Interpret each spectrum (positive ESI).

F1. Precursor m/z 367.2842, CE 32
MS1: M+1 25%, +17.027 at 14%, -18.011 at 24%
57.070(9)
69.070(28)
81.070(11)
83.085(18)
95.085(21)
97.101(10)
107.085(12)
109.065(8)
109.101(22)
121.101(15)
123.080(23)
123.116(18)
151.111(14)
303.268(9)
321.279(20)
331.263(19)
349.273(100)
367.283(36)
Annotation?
Composition C22H39O4+; not identified further. Confidence 0.98. Elutes at 4.4 min.
Peaks:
57.070 C4H9+
69.070 C5H9+
81.070 C6H9+
83.085 C6H11+
95.085 C7H11+
97.101 C7H13+
107.085 C8H11+
109.065 C7H9O+
109.101 C8H13+
151.111 C10H15O+
303.268 C21H35O+ (CH2O2 + H2O lost)
321.279 C21H37O2+ (CH2O2 lost)
331.263 C22H35O2+ (2 H2O lost)
349.273 C22H37O3+ (H2O lost)
367.283 C22H39O4+ precursor

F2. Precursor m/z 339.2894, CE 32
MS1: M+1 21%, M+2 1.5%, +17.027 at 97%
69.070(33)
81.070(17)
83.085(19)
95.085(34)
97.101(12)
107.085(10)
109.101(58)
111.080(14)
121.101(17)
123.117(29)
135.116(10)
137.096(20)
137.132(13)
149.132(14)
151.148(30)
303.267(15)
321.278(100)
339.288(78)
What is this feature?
Level 3: related to FA 18:2, with +C3H6O (+58.0419 Da). (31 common, 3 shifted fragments) That gives C21H38O3 ([M+H]+). Treat the relationship as a lead only. Elutes at 4.4 min.
Peaks:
69.070 C5H9+
81.070 C6H9+
83.085 C6H11+
95.085 C7H11+
97.101 C7H13+
107.085 C8H11+
109.101 C8H13+
111.080 C7H11O+
135.116 C10H15+
137.096 C9H13O+
137.132 C10H17+
149.132 C11H17+
151.148 C11H19+
303.267 C21H35O+ (2 H2O lost)
321.278 C21H37O2+ (H2O lost)
339.288 C21H39O3+ precursor

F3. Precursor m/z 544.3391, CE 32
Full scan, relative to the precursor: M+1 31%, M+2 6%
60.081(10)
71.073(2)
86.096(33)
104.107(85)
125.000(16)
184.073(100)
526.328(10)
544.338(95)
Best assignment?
lysophosphatidylcholine; LPC 20:4; C28H50NO7P; [M+H]+. Elutes at 4.4 min.
Peaks:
60.081 C3H10N+
86.096 C5H12N+
104.107 C5H14NO+
125.000 C2H6O4P+
184.073 C5H15NO4P+
526.328 C28H49NO6P+ (H2O lost)
544.338 C28H51NO7P+ precursor

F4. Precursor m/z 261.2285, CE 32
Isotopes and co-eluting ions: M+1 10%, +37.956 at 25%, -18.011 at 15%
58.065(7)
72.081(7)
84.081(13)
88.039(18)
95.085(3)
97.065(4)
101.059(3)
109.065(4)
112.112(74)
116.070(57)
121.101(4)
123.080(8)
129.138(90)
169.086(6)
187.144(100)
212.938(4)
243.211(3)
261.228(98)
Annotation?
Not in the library, but it fragments like N1-acetylspermine (CC(=O)NCCCNCCCCNCCCN) offset by +15.9949 = +O. 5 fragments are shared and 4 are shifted. So [M+H]+ of C12H28N4O2. The scaffold is a hypothesis. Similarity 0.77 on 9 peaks. Elutes at 4.4 min.
Peaks:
58.065 C3H8N+
72.081 C4H10N+
84.081 C5H10N+
88.039 C3H6NO2+
112.112 C7H14N+
116.070 C5H10NO2+
129.138 C7H17N2+
187.144 C9H19N2O2+ (C3H10N2 lost)
261.228 C12H29N4O2+ precursor

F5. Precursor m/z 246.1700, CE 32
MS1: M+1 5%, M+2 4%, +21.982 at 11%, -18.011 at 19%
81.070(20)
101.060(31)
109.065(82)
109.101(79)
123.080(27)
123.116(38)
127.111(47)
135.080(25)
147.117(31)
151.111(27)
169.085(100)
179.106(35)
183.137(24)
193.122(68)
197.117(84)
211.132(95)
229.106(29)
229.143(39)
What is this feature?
Composition C12H24NO4+; not identified further. Confidence 1.00. Elutes at 4.4 min.
Peaks:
81.070 C6H9+
101.060 C5H9O2+
109.065 C7H9O+
109.101 C8H13+
127.111 C8H15O+
135.080 C9H11O+
147.117 C11H15+ (CH9NO4 lost)
151.111 C10H15O+ (C2H9NO3 lost)
169.085 C9H13O3+ (C3H11NO lost)
179.106 C11H15O2+ (CH9NO2 lost)
183.137 C11H19O2+ (CH5NO2 lost)
193.122 C12H17O2+ (2 H2O + NH3 lost)
197.117 C11H17O3+ (CH7NO lost)
211.132 C12H19O3+ (H2O + NH3 lost)
229.143 C12H21O4+ (NH3 lost)

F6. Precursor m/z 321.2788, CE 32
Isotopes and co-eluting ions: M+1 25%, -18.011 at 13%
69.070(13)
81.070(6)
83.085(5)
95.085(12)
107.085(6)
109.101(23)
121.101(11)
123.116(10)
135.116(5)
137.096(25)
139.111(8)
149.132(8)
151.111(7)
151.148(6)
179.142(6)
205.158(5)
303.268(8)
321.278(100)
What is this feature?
Composition C21H37O2+; not identified further. Confidence 0.99. Elutes at 4.4 min.
Peaks:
69.070 C5H9+
81.070 C6H9+
83.085 C6H11+
95.085 C7H11+
107.085 C8H11+
109.101 C8H13+
135.116 C10H15+
137.096 C9H13O+
139.111 C9H15O+
149.132 C11H17+
151.111 C10H15O+
151.148 C11H19+
179.142 C12H19O+
205.158 C14H21O+
303.268 C21H35O+ (H2O lost)
321.278 C21H37O2+ precursor

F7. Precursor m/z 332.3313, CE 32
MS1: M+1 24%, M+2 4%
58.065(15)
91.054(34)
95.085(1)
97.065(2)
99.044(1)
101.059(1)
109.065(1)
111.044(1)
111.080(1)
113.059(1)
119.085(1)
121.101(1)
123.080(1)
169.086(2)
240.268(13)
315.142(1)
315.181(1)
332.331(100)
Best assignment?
[M]+ of C23H42N: Benzyl-dimethyl-tetradecylammonium, CCCCCCCCCCCCCC[N+](C)(C)Cc1ccccc1, or an isomer much like it. Likely class: Benzene and substituted derivatives. Confidence 0.93. Elutes at 4.4 min.
Structure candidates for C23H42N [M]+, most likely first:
Benzyl-dimethyl-tetradecylammonium, CCCCCCCCCCCCCC[N+](C)(C)Cc1ccccc1, p=0.93
not listed, p=0.07
Peaks:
58.065 C3H8N+
91.054 C7H7+
240.268 C16H34N+ (C7H8 lost)
332.331 C23H42N+ precursor

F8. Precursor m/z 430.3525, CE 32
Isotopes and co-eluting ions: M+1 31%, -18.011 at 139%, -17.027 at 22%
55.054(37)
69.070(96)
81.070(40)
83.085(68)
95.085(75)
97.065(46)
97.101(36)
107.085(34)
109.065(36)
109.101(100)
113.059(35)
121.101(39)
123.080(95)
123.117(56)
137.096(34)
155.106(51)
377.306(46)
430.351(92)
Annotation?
Composition C24H48NO5+; not identified further. Confidence 0.92. Elutes at 4.5 min.
Peaks:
55.054 C4H7+
69.070 C5H9+
81.070 C6H9+
83.085 C6H11+
95.085 C7H11+
97.065 C6H9O+
97.101 C7H13+
107.085 C8H11+
109.065 C7H9O+
109.101 C8H13+
113.059 C6H9O2+
137.096 C9H13O+
155.106 C9H15O2+
377.306 C24H41O3+ (2 H2O + NH3 lost)
430.351 C24H48NO5+ precursor

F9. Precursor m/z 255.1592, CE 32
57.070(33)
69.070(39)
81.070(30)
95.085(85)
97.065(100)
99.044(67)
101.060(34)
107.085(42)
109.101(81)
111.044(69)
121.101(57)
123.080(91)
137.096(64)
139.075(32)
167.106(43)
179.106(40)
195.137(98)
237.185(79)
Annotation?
Composition C14H23O4+; not identified further. Confidence 0.99. Elutes at 4.5 min.
Peaks:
57.070 C4H9+
69.070 C5H9+
81.070 C6H9+
95.085 C7H11+
97.065 C6H9O+
99.044 C5H7O2+
101.060 C5H9O2+
107.085 C8H11+
109.101 C8H13+
111.044 C6H7O2+
137.096 C9H13O+
139.075 C8H11O2+
167.106 C10H15O2+ (C4H8O2 lost)
179.106 C11H15O2+ (C3H8O2 lost)
195.137 C12H19O2+ (C2H4O2 lost)

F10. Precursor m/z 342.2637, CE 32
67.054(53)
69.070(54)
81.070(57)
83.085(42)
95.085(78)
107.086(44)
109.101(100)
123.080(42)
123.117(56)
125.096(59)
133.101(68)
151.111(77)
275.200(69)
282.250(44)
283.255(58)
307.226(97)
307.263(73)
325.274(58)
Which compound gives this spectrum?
Ion C19H36NO4+, likely [M+NH4]+ of C19H32O4; structure open. Confidence 0.96. Elutes at 4.5 min.
Peaks:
67.054 C5H7+
69.070 C5H9+
81.070 C6H9+
83.085 C6H11+
95.085 C7H11+
107.086 C8H11+
109.101 C8H13+
125.096 C8H13O+
133.101 C10H13+
151.111 C10H15O+
275.200 C18H27O2+ (CH9NO2 lost)
307.226 C19H31O3+ (H2O + NH3 lost)

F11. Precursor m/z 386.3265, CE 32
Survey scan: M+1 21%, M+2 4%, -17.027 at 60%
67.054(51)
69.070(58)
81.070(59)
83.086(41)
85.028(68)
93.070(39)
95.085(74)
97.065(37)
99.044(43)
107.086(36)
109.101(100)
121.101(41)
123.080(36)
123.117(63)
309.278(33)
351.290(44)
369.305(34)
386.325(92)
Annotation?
Composition C22H44NO4+; not identified further. Confidence 1.00. Elutes at 4.5 min.
Peaks:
67.054 C5H7+
69.070 C5H9+
81.070 C6H9+
83.086 C6H11+
85.028 C4H5O2+
93.070 C7H9+
95.085 C7H11+
97.065 C6H9O+
99.044 C5H7O2+
107.086 C8H11+
109.101 C8H13+
309.278 C20H37O2+ (C2H7NO2 lost)
351.290 C22H39O3+ (H2O + NH3 lost)
386.325 C22H44NO4+ precursor

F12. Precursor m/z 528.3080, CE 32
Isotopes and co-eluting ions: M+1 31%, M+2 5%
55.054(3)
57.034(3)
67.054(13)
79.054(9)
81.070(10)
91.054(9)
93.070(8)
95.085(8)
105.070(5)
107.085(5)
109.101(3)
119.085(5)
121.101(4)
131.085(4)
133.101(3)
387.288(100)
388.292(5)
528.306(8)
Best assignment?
Fragments are those of a lysophosphatidylethanolamine. Mass fits LPE 22:5, C27H46NO7P, as [M+H]+. The chain is known only by its carbons and double bonds. Elutes at 4.5 min.
Peaks:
67.054 C5H7+
79.054 C6H7+
81.070 C6H9+
91.054 C7H7+
93.070 C7H9+
95.085 C7H11+
105.070 C8H9+
107.085 C8H11+
119.085 C9H11+
387.288 C25H39O3+
528.306 C27H47NO7P+ precursor

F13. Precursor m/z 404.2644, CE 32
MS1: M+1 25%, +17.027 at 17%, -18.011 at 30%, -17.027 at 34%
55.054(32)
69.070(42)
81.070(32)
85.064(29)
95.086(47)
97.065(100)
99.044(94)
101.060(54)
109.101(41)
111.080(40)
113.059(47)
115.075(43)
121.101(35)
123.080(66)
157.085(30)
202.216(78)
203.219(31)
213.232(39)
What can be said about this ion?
Composition C20H38NO7+; not identified further. Confidence 0.97. Elutes at 4.5 min.
Peaks:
55.054 C4H7+
69.070 C5H9+
81.070 C6H9+
85.064 C5H9O+
95.086 C7H11+
97.065 C6H9O+
99.044 C5H7O2+
101.060 C5H9O2+
109.101 C8H13+
111.080 C7H11O+
113.059 C6H9O2+
115.075 C6H11O2+
157.085 C8H13O3+
202.216 C12H28NO+

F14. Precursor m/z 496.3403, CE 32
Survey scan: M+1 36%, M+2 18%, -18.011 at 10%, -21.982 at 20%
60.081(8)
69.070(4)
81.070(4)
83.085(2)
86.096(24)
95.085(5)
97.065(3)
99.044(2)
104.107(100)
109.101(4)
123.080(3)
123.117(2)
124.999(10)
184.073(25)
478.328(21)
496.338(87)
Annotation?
Tentative: LPC 16:0 (C24H51NO7P, [M]+). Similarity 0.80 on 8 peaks. Elutes at 4.5 min.
Peaks:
60.081 C3H10N+
81.070 C6H9+
83.085 C6H11+
86.096 C5H12N+
95.085 C7H11+
104.107 C5H14NO+
124.999 C2H6O4P+
184.073 C5H15NO4P+
478.328 C24H49NO6P+ (H2O lost)
496.338 C24H51NO7P+ precursor

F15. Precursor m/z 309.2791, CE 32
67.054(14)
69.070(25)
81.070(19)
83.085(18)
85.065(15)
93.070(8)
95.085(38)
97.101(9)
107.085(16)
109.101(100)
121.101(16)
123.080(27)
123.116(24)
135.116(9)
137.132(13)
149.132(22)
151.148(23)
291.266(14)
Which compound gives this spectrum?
Composition C20H37O2+; not identified further. Confidence 1.00. Elutes at 4.5 min.
Peaks:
67.054 C5H7+
69.070 C5H9+
81.070 C6H9+
83.085 C6H11+
85.065 C5H9O+
93.070 C7H9+
95.085 C7H11+
97.101 C7H13+
107.085 C8H11+
109.101 C8H13+
135.116 C10H15+
137.132 C10H17+
149.132 C11H17+
151.148 C11H19+
291.266 C20H35O+ (H2O lost)

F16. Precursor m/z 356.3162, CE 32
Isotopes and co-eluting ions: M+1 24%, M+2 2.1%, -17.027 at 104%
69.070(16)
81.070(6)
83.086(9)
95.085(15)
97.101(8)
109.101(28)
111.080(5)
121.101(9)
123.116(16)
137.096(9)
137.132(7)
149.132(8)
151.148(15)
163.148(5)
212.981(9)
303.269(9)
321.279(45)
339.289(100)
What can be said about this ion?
Ion C21H42NO3+, likely [M+NH4]+ of C21H38O3; structure open. Confidence 0.91. Elutes at 4.5 min.
Peaks:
69.070 C5H9+
81.070 C6H9+
83.086 C6H11+
95.085 C7H11+
97.101 C7H13+
109.101 C8H13+
111.080 C7H11O+
137.096 C9H13O+
137.132 C10H17+
149.132 C11H17+
151.148 C11H19+
163.148 C12H19+
303.269 C21H35O+ (2 H2O + NH3 lost)
321.279 C21H37O2+ (H2O + NH3 lost)
339.289 C21H39O3+ (NH3 lost)

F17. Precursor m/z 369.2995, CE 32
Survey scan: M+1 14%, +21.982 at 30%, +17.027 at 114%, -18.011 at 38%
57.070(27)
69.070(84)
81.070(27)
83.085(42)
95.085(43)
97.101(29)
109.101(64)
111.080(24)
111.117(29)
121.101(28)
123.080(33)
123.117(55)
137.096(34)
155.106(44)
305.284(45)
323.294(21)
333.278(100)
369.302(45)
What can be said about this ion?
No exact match. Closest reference: FA 18:2 ([M+H]+ 281.2475), shifted by +88.0524 (+C4H8O2). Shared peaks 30, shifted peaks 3. Formula C22H40O4, [M+H]+. The link is tentative. Elutes at 4.5 min.
Peaks:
57.070 C4H9+
69.070 C5H9+
81.070 C6H9+
83.085 C6H11+
95.085 C7H11+
97.101 C7H13+
109.101 C8H13+
111.080 C7H11O+
111.117 C8H15+
137.096 C9H13O+
155.106 C9H15O2+
333.278 C22H37O2+ (2 H2O lost)
369.302 C22H41O4+ precursor

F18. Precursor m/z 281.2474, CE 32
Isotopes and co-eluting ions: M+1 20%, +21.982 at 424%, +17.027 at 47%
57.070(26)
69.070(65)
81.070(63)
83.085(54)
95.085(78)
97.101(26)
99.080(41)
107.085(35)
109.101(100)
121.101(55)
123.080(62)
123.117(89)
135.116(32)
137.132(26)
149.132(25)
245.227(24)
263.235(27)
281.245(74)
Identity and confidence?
Composition C18H33O2+; not identified further. Confidence 1.00. Elutes at 4.5 min.
Peaks:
57.070 C4H9+
69.070 C5H9+
81.070 C6H9+
83.085 C6H11+
95.085 C7H11+
97.101 C7H13+
99.080 C6H11O+
107.085 C8H11+
109.101 C8H13+
135.116 C10H15+
137.132 C10H17+
149.132 C11H17+
245.227 C18H29+ (2 H2O lost)
281.245 C18H33O2+ precursor

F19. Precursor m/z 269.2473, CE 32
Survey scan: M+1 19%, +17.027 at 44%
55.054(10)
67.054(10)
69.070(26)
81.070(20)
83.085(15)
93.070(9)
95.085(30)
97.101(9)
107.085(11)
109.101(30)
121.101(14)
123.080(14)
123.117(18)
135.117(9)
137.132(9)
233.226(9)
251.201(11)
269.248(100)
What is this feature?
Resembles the [M+H]+ spectrum of FA 18:1 (m/z 283.2632); the precursor differs by -CH2. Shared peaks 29, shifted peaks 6. Likely C17H32O2, observed as [M+H]+. Suggests one CH2 fewer (demethylated form or lower homolog). The scaffold is a hypothesis. Elutes at 4.5 min.
Peaks:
55.054 C4H7+
67.054 C5H7+
69.070 C5H9+
81.070 C6H9+
83.085 C6H11+
93.070 C7H9+
95.085 C7H11+
97.101 C7H13+
107.085 C8H11+
109.101 C8H13+
135.117 C10H15+
137.132 C10H17+
233.226 C17H29+ (2 H2O lost)
269.248 C17H33O2+ precursor

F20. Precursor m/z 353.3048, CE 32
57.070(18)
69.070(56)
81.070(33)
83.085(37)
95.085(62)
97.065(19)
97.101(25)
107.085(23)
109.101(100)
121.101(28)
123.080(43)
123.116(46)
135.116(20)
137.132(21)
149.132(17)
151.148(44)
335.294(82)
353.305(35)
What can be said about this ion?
Composition C22H41O3+; not identified further. Confidence 0.99. Elutes at 4.6 min.
Peaks:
57.070 C4H9+
69.070 C5H9+
81.070 C6H9+
83.085 C6H11+
95.085 C7H11+
97.065 C6H9O+
97.101 C7H13+
107.085 C8H11+
109.101 C8H13+
135.116 C10H15+
137.132 C10H17+
149.132 C11H17+
151.148 C11H19+
335.294 C22H39O2+ (H2O lost)
353.305 C22H41O3+ precursor

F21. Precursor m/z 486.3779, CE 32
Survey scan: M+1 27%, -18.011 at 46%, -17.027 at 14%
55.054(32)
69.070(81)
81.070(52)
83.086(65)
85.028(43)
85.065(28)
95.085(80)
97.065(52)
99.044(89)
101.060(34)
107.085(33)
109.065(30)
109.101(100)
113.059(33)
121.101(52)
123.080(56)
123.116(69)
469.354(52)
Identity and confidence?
Ion formula probably C27H52NO6+. Confidence 0.86. Elutes at 4.6 min.
Peaks:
55.054 C4H7+
69.070 C5H9+
81.070 C6H9+
83.086 C6H11+
85.028 C4H5O2+
85.065 C5H9O+
95.085 C7H11+
97.065 C6H9O+
99.044 C5H7O2+
101.060 C5H9O2+
107.085 C8H11+
109.065 C7H9O+
109.101 C8H13+
113.059 C6H9O2+
469.354 C27H49O6+ (NH3 lost)

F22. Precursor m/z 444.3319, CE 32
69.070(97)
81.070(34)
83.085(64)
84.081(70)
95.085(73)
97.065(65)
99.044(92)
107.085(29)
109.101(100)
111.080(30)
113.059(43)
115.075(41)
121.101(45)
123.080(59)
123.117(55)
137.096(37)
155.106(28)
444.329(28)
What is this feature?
Composition C24H46NO6+; not identified further. Confidence 0.94. Elutes at 4.6 min.
Peaks:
69.070 C5H9+
81.070 C6H9+
83.085 C6H11+
95.085 C7H11+
97.065 C6H9O+
99.044 C5H7O2+
107.085 C8H11+
109.101 C8H13+
111.080 C7H11O+
113.059 C6H9O2+
115.075 C6H11O2+
137.096 C9H13O+
155.106 C9H15O2+
444.329 C24H46NO6+ precursor

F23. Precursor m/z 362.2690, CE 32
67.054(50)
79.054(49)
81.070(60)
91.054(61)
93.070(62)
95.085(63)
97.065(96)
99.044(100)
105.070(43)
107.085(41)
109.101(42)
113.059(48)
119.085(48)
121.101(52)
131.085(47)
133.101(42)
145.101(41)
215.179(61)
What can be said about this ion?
Composition C22H36NO3+; not identified further. Confidence 0.99. Elutes at 4.6 min.
Peaks:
67.054 C5H7+
79.054 C6H7+
81.070 C6H9+
91.054 C7H7+
93.070 C7H9+
95.085 C7H11+
97.065 C6H9O+
99.044 C5H7O2+
105.070 C8H9+
107.085 C8H11+
109.101 C8H13+
113.059 C6H9O2+
119.085 C9H11+
131.085 C10H11+
133.101 C10H13+
145.101 C11H13+
215.179 C16H23+

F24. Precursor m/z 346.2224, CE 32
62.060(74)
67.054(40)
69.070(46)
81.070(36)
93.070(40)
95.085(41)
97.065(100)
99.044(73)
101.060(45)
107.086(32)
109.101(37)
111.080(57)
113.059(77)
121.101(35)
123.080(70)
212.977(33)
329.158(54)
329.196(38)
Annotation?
Composition C17H32NO6+; not identified further. Confidence 0.97. Elutes at 4.7 min.
Peaks:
67.054 C5H7+
69.070 C5H9+
81.070 C6H9+
93.070 C7H9+
95.085 C7H11+
97.065 C6H9O+
99.044 C5H7O2+
101.060 C5H9O2+
107.086 C8H11+
109.101 C8H13+
111.080 C7H11O+
113.059 C6H9O2+
329.196 C17H29O6+ (NH3 lost)

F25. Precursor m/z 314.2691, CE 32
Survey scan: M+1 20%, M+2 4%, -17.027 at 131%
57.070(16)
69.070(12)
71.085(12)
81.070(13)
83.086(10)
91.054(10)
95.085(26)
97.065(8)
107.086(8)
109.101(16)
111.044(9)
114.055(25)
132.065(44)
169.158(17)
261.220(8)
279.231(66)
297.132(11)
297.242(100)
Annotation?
Composition C18H36NO3+; not identified further. Confidence 1.00. Elutes at 4.7 min.
Peaks:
57.070 C4H9+
69.070 C5H9+
71.085 C5H11+
81.070 C6H9+
83.086 C6H11+
91.054 C7H7+
95.085 C7H11+
97.065 C6H9O+
107.086 C8H11+
109.101 C8H13+
111.044 C6H7O2+
169.158 C11H21O+
261.220 C18H29O+ (2 H2O + NH3 lost)
279.231 C18H31O2+ (H2O + NH3 lost)
297.242 C18H33O3+ (NH3 lost)

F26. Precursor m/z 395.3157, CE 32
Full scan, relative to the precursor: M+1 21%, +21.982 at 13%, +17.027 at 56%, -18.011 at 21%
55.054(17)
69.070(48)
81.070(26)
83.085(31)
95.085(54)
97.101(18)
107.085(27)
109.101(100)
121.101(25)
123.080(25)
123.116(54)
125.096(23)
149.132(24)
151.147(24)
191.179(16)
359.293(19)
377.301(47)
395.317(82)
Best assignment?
Composition C24H43O4+; not identified further. Confidence 0.97. Elutes at 4.7 min.
Peaks:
55.054 C4H7+
69.070 C5H9+
81.070 C6H9+
83.085 C6H11+
95.085 C7H11+
97.101 C7H13+
107.085 C8H11+
109.101 C8H13+
125.096 C8H13O+
149.132 C11H17+
151.147 C11H19+
191.179 C14H23+
359.293 C24H39O2+ (2 H2O lost)
395.317 C24H43O4+ precursor

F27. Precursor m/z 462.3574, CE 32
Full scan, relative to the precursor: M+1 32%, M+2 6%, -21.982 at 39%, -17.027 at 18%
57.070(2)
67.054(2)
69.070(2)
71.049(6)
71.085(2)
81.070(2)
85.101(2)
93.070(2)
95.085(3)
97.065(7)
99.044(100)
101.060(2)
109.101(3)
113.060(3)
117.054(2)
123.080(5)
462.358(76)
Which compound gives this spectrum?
Ion formula probably C28H48NO4+. Confidence 0.86. Elutes at 4.7 min.
Peaks:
71.049 C4H7O+
97.065 C6H9O+
99.044 C5H7O2+
462.358 C28H48NO4+ precursor

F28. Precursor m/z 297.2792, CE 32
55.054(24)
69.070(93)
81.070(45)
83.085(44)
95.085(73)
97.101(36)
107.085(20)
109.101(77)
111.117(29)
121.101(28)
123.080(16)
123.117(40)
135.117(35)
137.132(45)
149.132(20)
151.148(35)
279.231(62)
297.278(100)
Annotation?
Ion C19H37O2+, likely [M+H]+ of C19H36O2; structure open. Confidence 0.91. Elutes at 4.8 min.
Peaks:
55.054 C4H7+
69.070 C5H9+
81.070 C6H9+
83.085 C6H11+
95.085 C7H11+
97.101 C7H13+
107.085 C8H11+
109.101 C8H13+
111.117 C8H15+
135.117 C10H15+
137.132 C10H17+
149.132 C11H17+
151.148 C11H19+
297.278 C19H37O2+ precursor

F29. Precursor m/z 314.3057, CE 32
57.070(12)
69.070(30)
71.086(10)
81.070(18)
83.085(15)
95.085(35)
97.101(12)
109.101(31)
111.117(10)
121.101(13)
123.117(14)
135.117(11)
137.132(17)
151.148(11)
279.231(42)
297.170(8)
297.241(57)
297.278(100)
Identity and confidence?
Composition C19H40NO2+; not identified further. Confidence 0.99. Elutes at 4.8 min.
Peaks:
57.070 C4H9+
69.070 C5H9+
71.086 C5H11+
81.070 C6H9+
83.085 C6H11+
95.085 C7H11+
97.101 C7H13+
109.101 C8H13+
111.117 C8H15+
135.117 C10H15+
137.132 C10H17+
151.148 C11H19+
297.278 C19H37O2+ (NH3 lost)

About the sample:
Source: Mus musculus
Mass spectrometer: Thermo Q Exactive HF hybrid Orbitrap
Medium: standard chow diet
Material: liver
Study: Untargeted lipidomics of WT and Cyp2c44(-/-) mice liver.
